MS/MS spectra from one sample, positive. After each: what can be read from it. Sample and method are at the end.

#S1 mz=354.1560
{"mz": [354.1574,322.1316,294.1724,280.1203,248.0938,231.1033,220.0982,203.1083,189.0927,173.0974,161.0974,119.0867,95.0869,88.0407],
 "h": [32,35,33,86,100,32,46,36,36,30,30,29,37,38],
 "ann": ["C17H24NO7+ (precursor)","C16H20NO6+ loss of CH4O","","C14H18NO5+ loss of C3H6O2","C13H14NO4+ loss of C4H10O3","C14H15O3+ loss of C3H9NO4","C12H14NO3+ loss of C5H10O4","C13H15O2+ loss of C4H9NO5","C12H13O2+ loss of C5H11NO5","C12H13O+ loss of C5H11NO6","C11H13O+ loss of C6H11NO6","C9H11+","C7H11+","C3H6NO2+"]}
Call: Ion formula C17H24NO7+; adduct and structure open. RT = 370 s

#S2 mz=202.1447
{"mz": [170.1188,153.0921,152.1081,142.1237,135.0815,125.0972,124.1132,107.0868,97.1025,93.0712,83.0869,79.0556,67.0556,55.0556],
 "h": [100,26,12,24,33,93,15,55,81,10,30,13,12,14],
 "ann": ["C9H16NO2+ loss of CH4O","C9H13O2+ loss of CH7NO","C9H14NO+ loss of CH6O2","C8H16NO+ loss of C2H4O2","","C8H13O+ loss of C2H7NO2","C8H14N+ loss of C2H6O3","C8H11+ loss of C2H9NO3","C7H13+ loss of C3H7NO3","C7H9+ loss of C3H11NO3","C6H11+ loss of C4H9NO3","C6H7+ loss of C4H13NO3","C5H7+ loss of C5H13NO3","C4H7+ loss of C6H13NO3"]}
Call: Ion C10H20NO3+, likely [M+H]+ of C10H19NO3; structure open. RT = 366 s.
Possible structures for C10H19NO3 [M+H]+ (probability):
methyl 9-amino-9-oxononanoate, COC(=O)CCCCCCCC(N)=O: 42%
10-amino-10-oxodecanoic acid, NC(=O)CCCCCCCCC(=O)O: 3%
8-amino-3,6-dimethyl-8-oxooctanoic acid, CC(CCC(C)CC(=O)O)CC(N)=O: 3%
other: 52%

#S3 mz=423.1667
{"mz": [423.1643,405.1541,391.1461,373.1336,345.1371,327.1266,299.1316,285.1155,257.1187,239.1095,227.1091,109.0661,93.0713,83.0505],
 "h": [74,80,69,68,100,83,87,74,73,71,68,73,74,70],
 "ann": ["C21H27O9+ (precursor)","","","","C19H21O6+ loss of C2H6O3","C19H19O5+ loss of C2H8O4","","C17H17O4+ loss of C4H10O5","C16H17O3+ loss of C5H10O6","C16H15O2+ loss of C5H12O7","C15H15O2+ loss of C6H12O7","C7H9O+","C7H9+","C5H7O+"]}
Call: Ion formula C21H27O9+; adduct and structure open. RT = 372 s

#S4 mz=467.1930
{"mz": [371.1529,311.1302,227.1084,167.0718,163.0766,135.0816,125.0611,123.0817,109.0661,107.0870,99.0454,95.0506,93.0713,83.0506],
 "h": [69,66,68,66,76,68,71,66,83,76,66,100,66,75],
 "ann": ["C21H23O6+ loss of C2H8O4","","C15H15O2+","C9H11O3+","C10H11O2+","","C7H9O2+","","C7H9O+","C8H11+","C5H7O2+","C6H7O+","C7H9+","C5H7O+"]}
Call: Ion formula C23H31O10+; adduct and structure open. RT = 376 s

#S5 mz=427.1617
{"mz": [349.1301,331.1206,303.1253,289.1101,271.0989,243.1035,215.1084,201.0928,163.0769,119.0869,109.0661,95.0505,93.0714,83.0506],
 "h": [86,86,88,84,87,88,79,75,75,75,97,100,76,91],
 "ann": ["","C18H19O6+ loss of C2H8O4","C17H19O5+ loss of C3H8O5","C16H17O5+ loss of C4H10O5","","C15H15O3+ loss of C5H12O7","C14H15O2+","C13H13O2+","C10H11O2+","C9H11+","C7H9O+","C6H7O+","C7H9+","C5H7O+"]}
Call: Ion C20H27O10+, likely [M+H]+ of C20H26O10; structure open. RT = 365 s

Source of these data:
Listed for the study as a whole: Synechococcus, environmental samples
MS platform: Q Exactive
Sample: method: Pos mode, MS2
Dataset: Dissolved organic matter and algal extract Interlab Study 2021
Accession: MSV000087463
